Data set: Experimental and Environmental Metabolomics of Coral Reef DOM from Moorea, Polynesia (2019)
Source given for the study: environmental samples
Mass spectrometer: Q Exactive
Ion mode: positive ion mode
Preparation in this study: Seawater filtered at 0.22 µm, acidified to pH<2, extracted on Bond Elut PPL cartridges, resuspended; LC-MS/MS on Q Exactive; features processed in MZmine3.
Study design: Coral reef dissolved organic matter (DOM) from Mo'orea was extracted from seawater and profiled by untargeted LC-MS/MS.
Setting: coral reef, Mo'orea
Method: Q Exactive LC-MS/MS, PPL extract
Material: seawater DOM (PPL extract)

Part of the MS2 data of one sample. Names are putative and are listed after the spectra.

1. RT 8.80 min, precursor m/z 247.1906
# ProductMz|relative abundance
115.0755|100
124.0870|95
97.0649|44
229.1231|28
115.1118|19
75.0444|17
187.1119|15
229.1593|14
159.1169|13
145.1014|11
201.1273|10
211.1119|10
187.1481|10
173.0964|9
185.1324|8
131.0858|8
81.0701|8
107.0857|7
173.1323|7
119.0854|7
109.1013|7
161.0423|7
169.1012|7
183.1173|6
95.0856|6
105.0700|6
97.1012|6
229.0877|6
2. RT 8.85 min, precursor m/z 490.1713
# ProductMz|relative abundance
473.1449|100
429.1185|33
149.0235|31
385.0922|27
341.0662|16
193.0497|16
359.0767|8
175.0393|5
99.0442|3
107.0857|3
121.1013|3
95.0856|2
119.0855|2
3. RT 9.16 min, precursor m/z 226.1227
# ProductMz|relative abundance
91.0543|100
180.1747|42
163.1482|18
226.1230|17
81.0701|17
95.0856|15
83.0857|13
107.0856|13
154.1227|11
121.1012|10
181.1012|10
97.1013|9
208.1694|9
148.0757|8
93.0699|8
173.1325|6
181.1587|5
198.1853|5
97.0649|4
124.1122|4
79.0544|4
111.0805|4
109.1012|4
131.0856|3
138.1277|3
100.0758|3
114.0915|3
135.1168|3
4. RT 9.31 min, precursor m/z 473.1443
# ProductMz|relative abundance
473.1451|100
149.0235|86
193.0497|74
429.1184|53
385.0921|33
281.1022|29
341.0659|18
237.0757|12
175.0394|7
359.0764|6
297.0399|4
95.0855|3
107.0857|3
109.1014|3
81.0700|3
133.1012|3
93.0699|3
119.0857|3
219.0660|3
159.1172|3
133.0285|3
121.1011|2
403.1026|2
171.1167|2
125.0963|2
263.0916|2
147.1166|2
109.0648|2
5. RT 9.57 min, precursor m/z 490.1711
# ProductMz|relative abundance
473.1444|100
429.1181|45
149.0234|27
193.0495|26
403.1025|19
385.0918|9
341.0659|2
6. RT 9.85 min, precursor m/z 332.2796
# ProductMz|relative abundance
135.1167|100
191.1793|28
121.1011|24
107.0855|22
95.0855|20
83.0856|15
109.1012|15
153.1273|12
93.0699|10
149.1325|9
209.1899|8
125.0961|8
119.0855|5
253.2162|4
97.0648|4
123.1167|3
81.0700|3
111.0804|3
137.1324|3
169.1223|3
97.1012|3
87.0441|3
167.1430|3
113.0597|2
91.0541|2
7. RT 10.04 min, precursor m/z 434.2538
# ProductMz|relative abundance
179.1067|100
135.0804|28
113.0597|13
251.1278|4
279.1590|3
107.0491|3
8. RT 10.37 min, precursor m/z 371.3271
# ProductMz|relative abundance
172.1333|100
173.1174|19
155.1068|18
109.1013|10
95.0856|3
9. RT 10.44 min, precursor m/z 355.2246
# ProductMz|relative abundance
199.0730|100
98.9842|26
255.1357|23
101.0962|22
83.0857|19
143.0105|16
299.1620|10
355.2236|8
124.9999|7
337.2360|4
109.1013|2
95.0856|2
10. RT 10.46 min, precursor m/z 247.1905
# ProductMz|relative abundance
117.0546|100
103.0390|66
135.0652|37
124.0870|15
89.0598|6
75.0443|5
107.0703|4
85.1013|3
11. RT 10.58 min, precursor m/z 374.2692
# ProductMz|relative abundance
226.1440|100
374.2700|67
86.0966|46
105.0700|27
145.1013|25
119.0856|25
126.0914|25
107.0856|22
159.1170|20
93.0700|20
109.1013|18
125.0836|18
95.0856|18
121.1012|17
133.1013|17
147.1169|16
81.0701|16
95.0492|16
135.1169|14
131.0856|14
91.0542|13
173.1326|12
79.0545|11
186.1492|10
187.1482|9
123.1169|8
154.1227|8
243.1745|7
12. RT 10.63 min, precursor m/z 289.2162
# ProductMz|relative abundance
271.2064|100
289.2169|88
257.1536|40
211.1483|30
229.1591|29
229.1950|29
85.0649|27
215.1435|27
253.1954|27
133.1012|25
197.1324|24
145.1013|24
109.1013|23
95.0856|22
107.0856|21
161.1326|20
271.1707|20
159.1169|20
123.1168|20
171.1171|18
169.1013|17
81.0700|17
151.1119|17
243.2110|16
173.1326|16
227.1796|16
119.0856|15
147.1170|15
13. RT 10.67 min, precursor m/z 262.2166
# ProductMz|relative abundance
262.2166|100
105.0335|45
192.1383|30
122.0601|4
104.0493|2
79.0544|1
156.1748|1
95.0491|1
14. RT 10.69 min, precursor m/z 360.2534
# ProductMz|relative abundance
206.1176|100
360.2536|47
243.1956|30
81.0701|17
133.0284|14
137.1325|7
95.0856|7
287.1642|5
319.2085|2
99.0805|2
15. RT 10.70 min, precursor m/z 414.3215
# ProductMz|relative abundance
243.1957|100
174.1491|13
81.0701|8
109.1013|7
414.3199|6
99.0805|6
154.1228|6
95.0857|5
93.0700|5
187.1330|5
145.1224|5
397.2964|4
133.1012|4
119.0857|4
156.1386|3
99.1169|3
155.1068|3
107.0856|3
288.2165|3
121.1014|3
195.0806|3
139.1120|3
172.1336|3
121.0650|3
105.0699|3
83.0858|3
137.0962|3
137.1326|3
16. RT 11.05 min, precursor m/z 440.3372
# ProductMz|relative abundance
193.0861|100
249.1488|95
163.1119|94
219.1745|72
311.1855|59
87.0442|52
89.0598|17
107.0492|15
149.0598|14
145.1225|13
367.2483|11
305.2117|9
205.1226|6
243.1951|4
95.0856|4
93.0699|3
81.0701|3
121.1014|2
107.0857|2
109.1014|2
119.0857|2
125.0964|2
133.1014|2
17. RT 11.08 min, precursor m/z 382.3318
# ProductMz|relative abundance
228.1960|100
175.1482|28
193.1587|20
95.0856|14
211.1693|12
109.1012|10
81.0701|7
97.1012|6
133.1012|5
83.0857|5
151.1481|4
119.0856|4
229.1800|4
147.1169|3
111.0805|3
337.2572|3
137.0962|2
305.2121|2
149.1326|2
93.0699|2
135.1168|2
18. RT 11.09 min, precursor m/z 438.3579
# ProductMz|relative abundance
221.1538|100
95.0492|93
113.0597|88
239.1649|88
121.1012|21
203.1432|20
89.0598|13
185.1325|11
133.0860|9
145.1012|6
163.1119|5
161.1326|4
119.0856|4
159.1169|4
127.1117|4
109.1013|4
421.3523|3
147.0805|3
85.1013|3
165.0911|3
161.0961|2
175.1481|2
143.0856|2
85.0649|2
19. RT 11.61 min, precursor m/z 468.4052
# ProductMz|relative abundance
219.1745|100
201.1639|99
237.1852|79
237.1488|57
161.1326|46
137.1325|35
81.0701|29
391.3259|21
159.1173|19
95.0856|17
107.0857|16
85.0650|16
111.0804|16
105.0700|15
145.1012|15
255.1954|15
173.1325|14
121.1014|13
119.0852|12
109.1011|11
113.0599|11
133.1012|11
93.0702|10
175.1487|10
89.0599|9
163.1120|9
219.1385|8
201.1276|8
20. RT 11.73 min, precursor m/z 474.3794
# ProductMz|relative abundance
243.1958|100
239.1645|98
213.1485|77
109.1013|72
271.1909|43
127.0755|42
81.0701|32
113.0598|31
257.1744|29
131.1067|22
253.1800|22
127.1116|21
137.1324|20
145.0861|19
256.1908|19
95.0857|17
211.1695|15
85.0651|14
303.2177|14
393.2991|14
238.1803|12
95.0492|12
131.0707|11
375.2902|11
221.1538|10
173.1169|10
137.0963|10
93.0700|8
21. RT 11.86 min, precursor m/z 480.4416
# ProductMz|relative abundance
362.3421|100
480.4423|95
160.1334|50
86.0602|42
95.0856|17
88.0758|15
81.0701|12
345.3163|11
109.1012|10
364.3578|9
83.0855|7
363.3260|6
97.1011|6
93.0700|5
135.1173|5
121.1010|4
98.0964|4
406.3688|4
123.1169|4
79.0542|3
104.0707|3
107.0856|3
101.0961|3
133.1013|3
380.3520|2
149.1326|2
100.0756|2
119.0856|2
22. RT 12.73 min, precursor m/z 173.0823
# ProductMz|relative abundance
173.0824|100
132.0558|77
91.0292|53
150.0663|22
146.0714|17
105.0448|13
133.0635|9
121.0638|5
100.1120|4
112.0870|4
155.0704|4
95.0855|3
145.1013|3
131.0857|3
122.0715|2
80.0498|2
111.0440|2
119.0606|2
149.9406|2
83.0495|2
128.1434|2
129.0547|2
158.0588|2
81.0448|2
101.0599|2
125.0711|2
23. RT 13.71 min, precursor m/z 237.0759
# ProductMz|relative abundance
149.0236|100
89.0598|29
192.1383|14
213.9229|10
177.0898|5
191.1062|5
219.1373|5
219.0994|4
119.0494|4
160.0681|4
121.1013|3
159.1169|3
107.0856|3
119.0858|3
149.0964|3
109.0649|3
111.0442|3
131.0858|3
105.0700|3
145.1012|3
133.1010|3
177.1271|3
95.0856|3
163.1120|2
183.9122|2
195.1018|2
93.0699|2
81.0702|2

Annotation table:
1 (247.1906): Composition C13H27O4+; not identified further. This ion alone may not settle the call.
Assigned peaks: 159.1169 = C12H15+ (loss of CH12O4); 145.1014 = C11H13+; 131.0858 = C10H11+; 119.0854 = C9H11+; 115.1118 = C7H15O+; 115.0755 = C6H11O2+; 109.1013 = C8H13+; 107.0857 = C8H11+; 105.0700 = C8H9+; 97.1012 = C7H13+; 97.0649 = C6H9O+; 95.0856 = C7H11+; 81.0701 = C6H9+; 75.0444 = C3H7O2+
2 (490.1713): Likely formula C24H24O10 ([M+NH4]+, ion C24H28NO10+).
Assigned peaks: 473.1449 = C24H25O10+ (loss of NH3); 429.1185 = C22H21O9+ (loss of C2H7NO); 385.0922 = C20H17O8+; 359.0767 = C18H15O8+; 341.0662 = C18H13O7+; 193.0497 = C10H9O4+; 175.0393 = C10H7O3+; 149.0235 = C8H5O3+
Possible structures for C24H24O10 [M+NH4]+ (probability): O=C1OCCOCCOC(=O)c2ccc(cc2)C(=O)OCCOCCOC(=O)c2ccc1cc2, p=22%; O=C1OCCOCCOC(=O)c2cccc(c2)C(=O)OCCOCCOC(=O)c2cccc1c2, p=13%; O=C1OCCOCCOC(=O)c2ccccc2C(=O)OCCOCCOC(=O)c2ccccc21, p=5%; none of these, p=60%
3 (226.1227): Composition C15H16NO+; not identified further.
Assigned peaks: 226.1230 = precursor; 181.1012 = C14H13+ (loss of CH3NO); 148.0757 = C9H10NO+ (loss of C6H6); 121.1012 = C9H13+; 107.0856 = C8H11+; 97.0649 = C6H9O+; 95.0856 = C7H11+; 93.0699 = C7H9+; 91.0543 = C7H7+; 83.0857 = C6H11+; 81.0701 = C6H9+; 79.0544 = C6H7+
4 (473.1443): Composition C24H25O10+; not identified further.
Assigned peaks: 473.1451 = precursor; 429.1184 = C22H21O9+ (loss of C2H4O); 385.0921 = C20H17O8+ (loss of C4H8O2); 359.0764 = C18H15O8+; 341.0659 = C18H13O7+; 297.0399 = C16H9O6+; 281.1022 = C14H17O6+; 237.0757 = C12H13O5+; 193.0497 = C10H9O4+; 175.0394 = C10H7O3+; 149.0235 = C8H5O3+
5 (490.1711): Likely formula C24H24O10 ([M+NH4]+, ion C24H28NO10+).
Assigned peaks: 473.1444 = C24H25O10+ (loss of NH3); 429.1181 = C22H21O9+ (loss of C2H7NO); 403.1025 = C20H19O9+ (loss of C4H9NO); 385.0918 = C20H17O8+; 193.0495 = C10H9O4+; 149.0234 = C8H5O3+
Possible structures for C24H24O10 [M+NH4]+ (probability): O=C1OCCOCCOC(=O)c2ccc(cc2)C(=O)OCCOCCOC(=O)c2ccc1cc2, p=22%; O=C1OCCOCCOC(=O)c2cccc(c2)C(=O)OCCOCCOC(=O)c2cccc1c2, p=13%; O=C1OCCOCCOC(=O)c2ccccc2C(=O)OCCOCCOC(=O)c2ccccc21, p=5%; none of these, p=60%
6 (332.2796): Likely formula C18H34O4 ([M+NH4]+, ion C18H38NO4+).
Assigned peaks: 153.1273 = C10H17O+; 149.1325 = C11H17+; 135.1167 = C10H15+; 125.0961 = C8H13O+; 121.1011 = C9H13+; 119.0855 = C9H11+; 109.1012 = C8H13+; 107.0855 = C8H11+; 95.0855 = C7H11+; 93.0699 = C7H9+; 83.0856 = C6H11+
Possible structures for C18H34O4 [M+NH4]+ (probability): CC(C)CC(C)(C#CC(C)(CC(C)C)OCCO)OCCO, p=29%; none of these, p=71%
7 (434.2538): Composition C24H36NO6+; not identified further.
Assigned peaks: 251.1278 = C14H19O4+; 179.1067 = C11H15O2+; 135.0804 = C9H11O+; 113.0597 = C6H9O2+
8 (371.3271): Ion formula probably C21H43N2O3+. This ion alone may not settle the call.
Assigned peaks: 173.1174 = C9H17O3+; 172.1333 = C9H18NO2+; 155.1068 = C9H15O2+; 109.1013 = C8H13+
9 (355.2246): Likely formula C16H35O6P ([M+H]+, ion C16H36O6P+).
Assigned peaks: 355.2236 = precursor; 299.1620 = C12H28O6P+ (loss of C4H8); 255.1357 = C10H24O5P+; 199.0730 = C6H16O5P+; 143.0105 = C2H8O5P+; 124.9999 = C2H6O4P+; 101.0962 = C6H13O+; 98.9842 = H4O4P+; 83.0857 = C6H11+
Possible structures for C16H35O6P [M+H]+ (probability): CCCCOCCOP(=O)(OCCCC)OCCOCCCC (in silico), p=22%; none of these, p=78%
10 (247.1905): Likely formula C13H26O4 ([M+H]+, ion C13H27O4+).
Assigned peaks: 135.0652 = C5H11O4+; 117.0546 = C5H9O3+; 107.0703 = C4H11O3+; 103.0390 = C4H7O3+; 89.0598 = C4H9O2+; 75.0443 = C3H7O2+
11 (374.2692): Likely formula C23H35NO3 ([M+H]+, ion C23H36NO3+).
Assigned peaks: 374.2700 = precursor; 243.1745 = C17H23O+; 226.1440 = C12H20NO3+; 187.1482 = C14H19+; 186.1492 = C10H20NO2+; 173.1326 = C13H17+; 159.1170 = C12H15+; 154.1227 = C9H16NO+; 147.1169 = C11H15+; 145.1013 = C11H13+; 135.1169 = C10H15+; 133.1013 = C10H13+; 131.0856 = C10H11+; 126.0914 = C7H12NO+; 123.1169 = C9H15+; 121.1012 = C9H13+; 119.0856 = C9H11+; 109.1013 = C8H13+; 107.0856 = C8H11+; 105.0700 = C8H9+; 95.0856 = C7H11+; 95.0492 = C6H7O+; 93.0700 = C7H9+; 91.0542 = C7H7+; 86.0966 = C5H12N+; 81.0701 = C6H9+; 79.0545 = C6H7+
12 (289.2162): Composition C19H29O2+; not identified further.
Assigned peaks: 289.2169 = precursor; 271.2064 = C19H27O+ (loss of H2O); 253.1954 = C19H25+ (loss of 2 H2O); 243.2110 = C18H27+ (loss of CH2O2); 229.1950 = C17H25+ (loss of C2H4O2); 229.1591 = C16H21O+ (loss of C3H8O); 227.1796 = C17H23+ (loss of C2H6O2); 215.1435 = C15H19O+ (loss of C4H10O); 211.1483 = C16H19+ (loss of C3H10O2); 173.1326 = C13H17+; 171.1171 = C13H15+; 161.1326 = C12H17+; 159.1169 = C12H15+; 151.1119 = C10H15O+; 147.1170 = C11H15+; 145.1013 = C11H13+; 133.1012 = C10H13+; 123.1168 = C9H15+; 119.0856 = C9H11+; 109.1013 = C8H13+; 107.0856 = C8H11+; 95.0856 = C7H11+; 85.0649 = C5H9O+; 81.0700 = C6H9+
13 (262.2166): Composition C17H28NO+; not identified further.
Assigned peaks: 262.2166 = precursor; 192.1383 = C12H18NO+ (loss of C5H10); 122.0601 = C7H8NO+; 105.0335 = C7H5O+
14 (360.2534): Composition C22H34NO3+; not identified further.
Assigned peaks: 360.2536 = precursor; 287.1642 = C18H23O3+ (loss of C4H11N); 243.1956 = C14H27O3+; 206.1176 = C12H16NO2+; 137.1325 = C10H17+; 133.0284 = C8H5O2+; 95.0856 = C7H11+; 81.0701 = C6H9+
15 (414.3215): Composition C23H44NO5+; not identified further.
Assigned peaks: 414.3199 = precursor; 397.2964 = C23H41O5+ (loss of NH3); 243.1957 = C14H27O3+; 187.1330 = C10H19O3+; 174.1491 = C9H20NO2+; 154.1228 = C9H16NO+; 145.1224 = C8H17O2+; 109.1013 = C8H13+; 99.0805 = C6H11O+; 95.0857 = C7H11+; 93.0700 = C7H9+; 81.0701 = C6H9+
16 (440.3372): Likely formula C25H42O5 ([M+NH4]+, ion C25H46NO5+).
Assigned peaks: 367.2483 = C21H35O5+ (loss of C4H11N); 311.1855 = C17H27O5+; 243.1951 = C14H27O3+; 219.1745 = C15H23O+; 205.1226 = C13H17O2+; 193.0861 = C11H13O3+; 163.1119 = C11H15O+; 149.0598 = C9H9O2+; 145.1225 = C8H17O2+; 107.0492 = C7H7O+; 87.0442 = C4H7O2+
17 (382.3318): Ion formula probably C23H44NO3+.
Assigned peaks: 228.1960 = C13H26NO2+; 211.1693 = C13H23O2+; 193.1587 = C13H21O+; 175.1482 = C13H19+; 133.1012 = C10H13+; 109.1012 = C8H13+; 97.1012 = C7H13+; 95.0856 = C7H11+; 83.0857 = C6H11+; 81.0701 = C6H9+
18 (438.3579): Ion formula probably C26H48NO4+.
Assigned peaks: 239.1649 = C14H23O3+; 221.1538 = C14H21O2+; 203.1432 = C14H19O+; 185.1325 = C14H17+; 163.1119 = C11H15O+; 161.1326 = C12H17+; 159.1169 = C12H15+; 145.1012 = C11H13+; 127.1117 = C8H15O+; 121.1012 = C9H13+; 119.0856 = C9H11+; 113.0597 = C6H9O2+; 95.0492 = C6H7O+
19 (468.4052): Ion formula probably C28H54NO4+.
Assigned peaks: 255.1954 = C15H27O3+; 237.1852 = C15H25O2+; 237.1488 = C14H21O3+; 219.1745 = C15H23O+; 219.1385 = C14H19O2+; 201.1639 = C15H21+; 201.1276 = C14H17O+; 175.1487 = C13H19+; 173.1325 = C13H17+; 163.1120 = C11H15O+; 161.1326 = C12H17+; 159.1173 = C12H15+; 145.1012 = C11H13+; 137.1325 = C10H17+; 133.1012 = C10H13+; 121.1014 = C9H13+; 119.0852 = C9H11+; 113.0599 = C6H9O2+; 111.0804 = C7H11O+; 109.1011 = C8H13+; 107.0857 = C8H11+; 105.0700 = C8H9+; 95.0856 = C7H11+; 93.0702 = C7H9+; 85.0650 = C5H9O+; 81.0701 = C6H9+
20 (474.3794): Ion formula probably C26H52NO6+.
Assigned peaks: 393.2991 = C24H41O4+ (loss of C2H11NO2); 375.2902 = C24H39O3+ (loss of C2H13NO3); 303.2177 = C16H31O5+; 271.1909 = C15H27O4+; 257.1744 = C14H25O4+; 256.1908 = C14H26NO3+; 253.1800 = C15H25O3+; 243.1958 = C14H27O3+; 239.1645 = C14H23O3+; 238.1803 = C14H24NO2+; 221.1538 = C14H21O2+; 213.1485 = C12H21O3+; 211.1695 = C13H23O2+; 173.1169 = C9H17O3+; 145.0861 = C7H13O3+; 137.1324 = C10H17+; 137.0963 = C9H13O+; 131.1067 = C7H15O2+; 131.0707 = C6H11O3+; 127.1116 = C8H15O+; 127.0755 = C7H11O2+; 113.0598 = C6H9O2+; 109.1013 = C8H13+; 95.0857 = C7H11+; 95.0492 = C6H7O+; 93.0700 = C7H9+; 85.0651 = C5H9O+; 81.0701 = C6H9+
21 (480.4416): Ion formula probably C30H58NO3+.
Assigned peaks: 480.4423 = precursor; 364.3578 = C24H46NO+; 363.3260 = C24H43O2+; 362.3421 = C24H44NO+; 160.1334 = C8H18NO2+; 135.1173 = C10H15+; 121.1010 = C9H13+; 109.1012 = C8H13+; 97.1011 = C7H13+; 95.0856 = C7H11+; 93.0700 = C7H9+; 88.0758 = C4H10NO+; 86.0602 = C4H8NO+; 83.0855 = C6H11+; 81.0701 = C6H9+
22 (173.0823): Composition C9H9N4+; not identified further.
Assigned peaks: 173.0824 = precursor; 146.0714 = C8H8N3+ (loss of HCN); 133.0635 = C7H7N3+•; 132.0558 = C7H6N3+ (loss of C2H3N); 105.0448 = C6H5N2+ (loss of C3H4N2); 91.0292 = C5H3N2+ (loss of C4H6N2)
23 (237.0759): Composition C12H13O5+; not identified further.
Assigned peaks: 149.0236 = C8H5O3+ (loss of C4H8O2); 89.0598 = C4H9O2+
